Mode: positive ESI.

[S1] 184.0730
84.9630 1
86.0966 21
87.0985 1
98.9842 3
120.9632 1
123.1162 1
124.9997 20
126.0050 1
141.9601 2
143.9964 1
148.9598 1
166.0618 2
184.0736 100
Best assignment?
Composition C5H15NO4P+; not identified further. May be an in-source fragment. Retention 462 s.
Fragment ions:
- 184.0736: precursor
- 124.9997: C2H6O4P+ (loss of C3H9N)
- 98.9842: H4O4P+ (loss of C5H11N)
- 86.0966: C5H12N+ (loss of H3PO4)

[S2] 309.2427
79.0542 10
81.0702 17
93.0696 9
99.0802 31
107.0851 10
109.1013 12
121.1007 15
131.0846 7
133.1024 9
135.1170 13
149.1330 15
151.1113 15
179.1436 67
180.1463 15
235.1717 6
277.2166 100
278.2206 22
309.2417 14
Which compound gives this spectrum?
Composition C19H33O3+; not identified further. Class: Fatty Acyls. Retention 574 s.
Fragment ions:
- 309.2417: precursor
- 277.2166: C18H29O2+ (loss of CH4O)
- 179.1436: C12H19O+ (loss of C7H14O2)
- 151.1113: C10H15O+ (loss of C9H18O2)
- 149.1330: C11H17+ (loss of C8H16O3)
- 135.1170: C10H15+ (loss of C9H18O3)
- 121.1007: C9H13+ (loss of C10H20O3)
- 109.1013: C8H13+
- 107.0851: C8H11+
- 99.0802: C6H11O+
- 93.0696: C7H9+
- 81.0702: C6H9+
- 79.0542: C6H7+

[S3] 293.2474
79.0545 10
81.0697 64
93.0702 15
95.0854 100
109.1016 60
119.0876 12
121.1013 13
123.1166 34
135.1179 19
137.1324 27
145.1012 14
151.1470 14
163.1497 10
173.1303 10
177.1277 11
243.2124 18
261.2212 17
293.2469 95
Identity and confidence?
Composition C19H33O2+; not identified further. Retention 552 s.
Fragment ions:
- 293.2469: precursor
- 261.2212: C18H29O+ (loss of CH4O)
- 177.1277: C12H17O+ (loss of C7H16O)
- 145.1012: C11H13+ (loss of C8H20O2)
- 137.1324: C10H17+ (loss of C9H16O2)
- 135.1179: C10H15+ (loss of C9H18O2)
- 123.1166: C9H15+ (loss of C10H18O2)
- 121.1013: C9H13+ (loss of C10H20O2)
- 109.1016: C8H13+ (loss of C11H20O2)
- 95.0854: C7H11+ (loss of C12H22O2)
- 93.0702: C7H9+
- 81.0697: C6H9+
- 79.0545: C6H7+

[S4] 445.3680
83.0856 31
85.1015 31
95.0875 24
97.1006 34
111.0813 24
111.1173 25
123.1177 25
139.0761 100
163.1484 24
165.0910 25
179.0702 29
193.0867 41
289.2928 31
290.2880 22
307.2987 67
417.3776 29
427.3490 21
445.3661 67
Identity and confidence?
Composition C29H49O3+; not identified further. Retention 765 s.
Fragment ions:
- 445.3661: precursor
- 307.2987: C21H39O+ (loss of C8H10O2)
- 193.0867: C11H13O3+
- 179.0702: C10H11O3+
- 165.0910: C10H13O2+
- 163.1484: C12H19+
- 139.0761: C8H11O2+
- 123.1177: C9H15+
- 111.1173: C8H15+
- 111.0813: C7H11O+
- 97.1006: C7H13+
- 85.1015: C6H13+
- 83.0856: C6H11+

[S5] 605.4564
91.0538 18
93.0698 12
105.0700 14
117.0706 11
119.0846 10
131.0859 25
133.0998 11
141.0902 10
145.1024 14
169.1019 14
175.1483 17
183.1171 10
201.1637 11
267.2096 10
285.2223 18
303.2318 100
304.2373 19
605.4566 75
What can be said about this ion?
Composition C40H61O4+; not identified further. Retention 501 s.
Fragment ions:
- 605.4566: precursor
- 303.2318: C20H31O2+
- 285.2223: C20H29O+
- 201.1637: C15H21+
- 183.1171: C14H15+
- 175.1483: C13H19+
- 169.1019: C13H13+
- 141.0902: C8H13O2+
- 131.0859: C10H11+
- 119.0846: C9H11+
- 117.0706: C9H9+
- 105.0700: C8H9+
- 93.0698: C7H9+
- 91.0538: C7H7+

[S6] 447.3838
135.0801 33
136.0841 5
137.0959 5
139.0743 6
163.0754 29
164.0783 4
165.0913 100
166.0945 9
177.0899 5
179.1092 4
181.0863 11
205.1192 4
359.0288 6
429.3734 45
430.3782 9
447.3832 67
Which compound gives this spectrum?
Composition C29H51O3+; not identified further. Retention 804 s.
Fragment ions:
- 447.3832: precursor
- 429.3734: C29H49O2+ (loss of H2O)
- 181.0863: C10H13O3+
- 165.0913: C10H13O2+
- 163.0754: C10H11O2+
- 137.0959: C9H13O+
- 135.0801: C9H11O+

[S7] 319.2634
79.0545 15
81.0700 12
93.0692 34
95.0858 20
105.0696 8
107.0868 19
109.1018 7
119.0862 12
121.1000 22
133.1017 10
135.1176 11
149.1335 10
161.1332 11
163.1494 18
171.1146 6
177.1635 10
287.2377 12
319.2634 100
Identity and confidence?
Composition C21H35O2+; not identified further. Retention 580 s.
Fragment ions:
- 319.2634: precursor
- 287.2377: C20H31O+ (loss of CH4O)
- 177.1635: C13H21+ (loss of C8H14O2)
- 161.1332: C12H17+ (loss of C9H18O2)
- 149.1335: C11H17+ (loss of C10H18O2)
- 135.1176: C10H15+ (loss of C11H20O2)
- 133.1017: C10H13+ (loss of C11H22O2)
- 119.0862: C9H11+
- 109.1018: C8H13+
- 105.0696: C8H9+
- 95.0858: C7H11+
- 93.0692: C7H9+
- 81.0700: C6H9+
- 79.0545: C6H7+

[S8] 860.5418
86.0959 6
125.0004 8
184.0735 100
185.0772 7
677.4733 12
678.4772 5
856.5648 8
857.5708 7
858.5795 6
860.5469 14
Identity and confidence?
Composition C46H80NNaO10P+; not identified further. Another ion of the same compound would help confirm this. Retention 614 s.
Fragment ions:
- 860.5469: precursor
- 86.0959: C5H12N+

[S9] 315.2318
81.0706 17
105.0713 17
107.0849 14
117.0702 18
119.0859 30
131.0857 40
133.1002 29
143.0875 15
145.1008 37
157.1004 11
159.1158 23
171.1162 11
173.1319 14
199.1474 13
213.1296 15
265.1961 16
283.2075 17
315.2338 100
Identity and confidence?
Composition C21H31O2+; not identified further. Retention 533 s.
Fragment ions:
- 315.2338: precursor
- 265.1961: C20H25+ (loss of CH6O2)
- 199.1474: C15H19+ (loss of C6H12O2)
- 173.1319: C13H17+ (loss of C8H14O2)
- 171.1162: C13H15+ (loss of C8H16O2)
- 157.1004: C12H13+ (loss of C9H18O2)
- 145.1008: C11H13+ (loss of C10H18O2)
- 131.0857: C10H11+ (loss of C11H20O2)
- 119.0859: C9H11+ (loss of C12H20O2)
- 117.0702: C9H9+ (loss of C12H22O2)
- 107.0849: C8H11+
- 81.0706: C6H9+

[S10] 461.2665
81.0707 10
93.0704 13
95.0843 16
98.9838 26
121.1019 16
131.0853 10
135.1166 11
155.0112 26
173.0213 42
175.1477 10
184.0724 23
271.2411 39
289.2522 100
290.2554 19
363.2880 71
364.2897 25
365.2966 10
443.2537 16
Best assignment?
C23H42O7P+; most likely C23H41O7P as [M+H]+. No structure assigned. Class: Glycerophospholipids. Retention 517 s.
Fragment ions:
- 289.2522: C20H33O+ (loss of C3H9O6P)
- 184.0724: C9H12O4+•
- 175.1477: C13H19+
- 173.0213: C3H10O6P+
- 155.0112: C3H8O5P+
- 135.1166: C10H15+
- 131.0853: C10H11+
- 121.1019: C9H13+
- 98.9838: H4O4P+
- 93.0704: C7H9+
- 81.0707: C6H9+

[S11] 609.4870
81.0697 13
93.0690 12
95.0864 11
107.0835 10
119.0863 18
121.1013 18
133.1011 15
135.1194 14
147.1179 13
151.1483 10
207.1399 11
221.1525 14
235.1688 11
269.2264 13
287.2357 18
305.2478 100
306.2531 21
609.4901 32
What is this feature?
Composition C40H65O4+; not identified further. Class: Fatty Acyls. Retention 600 s.
Fragment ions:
- 609.4901: precursor
- 305.2478: C20H33O2+
- 269.2264: C20H29+
- 235.1688: C15H23O2+
- 151.1483: C11H19+
- 147.1179: C11H15+
- 133.1011: C10H13+
- 121.1013: C9H13+
- 119.0863: C9H11+
- 95.0864: C7H11+
- 93.0690: C7H9+
- 81.0697: C6H9+

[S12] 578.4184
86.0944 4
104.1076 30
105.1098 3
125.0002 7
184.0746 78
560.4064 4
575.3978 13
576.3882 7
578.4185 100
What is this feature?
Fragments are those of a lysophosphatidylcholine. Mass fits LPC 22:1, C30H60NO7P, as [M+H]+. Retention 588 s.
Fragment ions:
- 578.4185: precursor
- 560.4064: C30H59NO6P+ (loss of H2O)
- 125.0002: C2H6O4P+
- 104.1076: C5H14NO+

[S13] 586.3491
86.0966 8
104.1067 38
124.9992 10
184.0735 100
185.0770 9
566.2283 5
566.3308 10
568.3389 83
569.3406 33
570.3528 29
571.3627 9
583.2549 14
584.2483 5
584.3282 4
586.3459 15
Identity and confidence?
Composition C28H54NNaO8P+; not identified further. Another ion of the same compound would help confirm this. Retention 407 s.
Fragment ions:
- 586.3459: precursor
- 568.3389: C28H52NNaO7P+ (loss of H2O)
- 104.1067: C5H14NO+
- 86.0966: C5H12N+

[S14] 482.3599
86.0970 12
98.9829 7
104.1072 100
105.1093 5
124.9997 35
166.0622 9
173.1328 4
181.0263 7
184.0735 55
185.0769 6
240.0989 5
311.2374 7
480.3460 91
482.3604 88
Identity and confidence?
Tentative: LPC O-16:0 (C24H52NO6P, [M+H]+). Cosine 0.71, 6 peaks. Retention 497 s.
Fragment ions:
- 482.3604: precursor
- 184.0735: C5H15NO4P+
- 166.0622: C5H13NO3P+
- 124.9997: C2H6O4P+
- 104.1072: C5H14NO+
- 86.0970: C5H12N+

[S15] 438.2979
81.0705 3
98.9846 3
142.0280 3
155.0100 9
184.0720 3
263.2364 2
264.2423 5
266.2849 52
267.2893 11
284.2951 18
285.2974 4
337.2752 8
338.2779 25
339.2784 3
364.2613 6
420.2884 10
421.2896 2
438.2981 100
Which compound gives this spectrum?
Composition C21H45NO6P+; not identified further. Retention 484 s.
Fragment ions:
- 438.2981: precursor
- 420.2884: C21H43NO5P+ (loss of H2O)
- 364.2613: C18H39NO4P+ (loss of C3H6O2)
- 284.2951: C18H38NO+ (loss of C3H7O5P)
- 266.2849: C18H36N+ (loss of C3H9O6P)
- 263.2364: C18H31O+ (loss of C3H14NO5P)
- 155.0100: C3H8O5P+
- 98.9846: H4O4P+
- 81.0705: C6H9+

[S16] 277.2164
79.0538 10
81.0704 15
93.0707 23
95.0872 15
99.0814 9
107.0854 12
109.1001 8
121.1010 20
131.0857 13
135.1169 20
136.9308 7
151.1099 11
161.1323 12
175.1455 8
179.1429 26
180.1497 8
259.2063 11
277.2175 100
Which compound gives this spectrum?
Composition C18H29O2+; not identified further. Retention 489 s.
Fragment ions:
- 277.2175: precursor
- 259.2063: C18H27O+ (loss of H2O)
- 179.1429: C12H19O+ (loss of C6H10O)
- 161.1323: C12H17+ (loss of C6H12O2)
- 135.1169: C10H15+ (loss of C8H14O2)
- 131.0857: C10H11+ (loss of C8H18O2)
- 121.1010: C9H13+ (loss of C9H16O2)
- 107.0854: C8H11+ (loss of C10H18O2)
- 99.0814: C6H11O+ (loss of C12H18O)
- 93.0707: C7H9+ (loss of C11H20O2)
- 81.0704: C6H9+ (loss of C12H20O2)
- 79.0538: C6H7+ (loss of C12H22O2)

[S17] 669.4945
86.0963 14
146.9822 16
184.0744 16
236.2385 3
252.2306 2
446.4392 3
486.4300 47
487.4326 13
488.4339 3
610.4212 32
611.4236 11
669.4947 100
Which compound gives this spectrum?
C35H71N2NaO6P+; most likely C35H71N2O6P as [M+Na]+. No structure assigned. Retention 632 s.
Fragment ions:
- 669.4947: precursor
- 610.4212: C32H62NNaO6P+ (loss of C3H9N)
- 252.2306: C14H31NNaO+
- 146.9822: C2H5NaO4P+
- 86.0963: C5H12N+

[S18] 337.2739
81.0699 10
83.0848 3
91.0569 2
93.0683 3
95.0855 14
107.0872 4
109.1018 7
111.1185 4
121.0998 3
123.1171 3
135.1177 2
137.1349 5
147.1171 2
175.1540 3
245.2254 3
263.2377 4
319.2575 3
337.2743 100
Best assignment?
Composition C21H37O3+; not identified further. Retention 489 s.
Fragment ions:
- 337.2743: precursor
- 263.2377: C18H31O+ (loss of C3H6O2)
- 147.1171: C11H15+ (loss of C10H22O3)
- 135.1177: C10H15+
- 123.1171: C9H15+
- 109.1018: C8H13+
- 95.0855: C7H11+
- 83.0848: C6H11+
- 81.0699: C6H9+

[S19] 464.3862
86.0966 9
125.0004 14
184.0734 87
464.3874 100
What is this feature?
C25H55NO4P+; most likely C25H54NO4P as [M+H]+. No structure assigned. Retention 541 s.
Fragment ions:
- 464.3874: precursor
- 184.0734: C5H15NO4P+
- 125.0004: C2H6O4P+
- 86.0966: C5H12N+
Ranked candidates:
- CC(C)CCCC(C)CCCC(C)CCCC(C)CCOP(=O)([O-])OCC[N+](C)(C)C as [M+H]+ (13%)
- 2-[hydroxy(icosoxy)phosphoryl]oxyethyl-trimethylazanium, CCCCCCCCCCCCCCCCCCCCOP(=O)(O)OCC[N+](C)(C)C as [M+H]+ (3%)
- something else (84%)

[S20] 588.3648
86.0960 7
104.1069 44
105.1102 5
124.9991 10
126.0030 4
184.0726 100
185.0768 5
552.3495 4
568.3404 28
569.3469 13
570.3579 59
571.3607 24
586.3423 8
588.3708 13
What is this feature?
C30H55NO8P+; most likely C30H54NO8P as [M+H]+. No structure assigned. Retention 424 s.
Fragment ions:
- 588.3708: precursor
- 569.3469: C30H52NO7P+•
- 184.0726: C5H15NO4P+
- 124.9991: C2H6O4P+
- 104.1069: C5H14NO+
- 86.0960: C5H12N+

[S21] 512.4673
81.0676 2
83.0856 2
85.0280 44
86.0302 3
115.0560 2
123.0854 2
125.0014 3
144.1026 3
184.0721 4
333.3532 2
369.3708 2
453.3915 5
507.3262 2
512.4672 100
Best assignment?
[M+H]+ of CAR 24:0, C31H61NO4 (rule-based lipid annotation). Retention 727 s.
Fragment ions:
- 512.4672: precursor
- 144.1026: C7H14NO2+
- 85.0280: C4H5O2+
- 83.0856: C6H11+

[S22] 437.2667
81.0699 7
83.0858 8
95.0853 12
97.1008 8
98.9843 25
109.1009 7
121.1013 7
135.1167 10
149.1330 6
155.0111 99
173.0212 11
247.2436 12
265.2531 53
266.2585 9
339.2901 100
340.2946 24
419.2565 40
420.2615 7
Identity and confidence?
C21H42O7P+; most likely C21H41O7P as [M+H]+. No structure assigned. Retention 530 s.
Fragment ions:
- 419.2565: C21H40O6P+ (loss of H2O)
- 339.2901: C21H39O3+ (loss of H3PO4)
- 265.2531: C18H33O+ (loss of C3H9O6P)
- 173.0212: C3H10O6P+
- 155.0111: C3H8O5P+
- 149.1330: C11H17+
- 135.1167: C10H15+
- 121.1013: C9H13+
- 109.1009: C8H13+
- 98.9843: H4O4P+
- 97.1008: C7H13+
- 95.0853: C7H11+
- 83.0858: C6H11+
- 81.0699: C6H9+

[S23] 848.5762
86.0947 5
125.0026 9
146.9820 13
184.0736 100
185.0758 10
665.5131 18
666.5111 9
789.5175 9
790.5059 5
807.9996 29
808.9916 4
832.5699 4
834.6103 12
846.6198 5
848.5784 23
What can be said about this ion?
Composition C46H84NNaO9P+; not identified further. Another ion of the same compound would help confirm this. Retention 828 s.
Fragment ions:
- 848.5784: precursor
- 146.9820: C2H5NaO4P+

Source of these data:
Organism: Homo sapiens
Mass spectrometer: maXis 4G
Preparation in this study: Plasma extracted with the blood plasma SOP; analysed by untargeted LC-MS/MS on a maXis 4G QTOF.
Material: blood plasma
Clinical group: healthy
Data set: Nobel twin study blood plasma
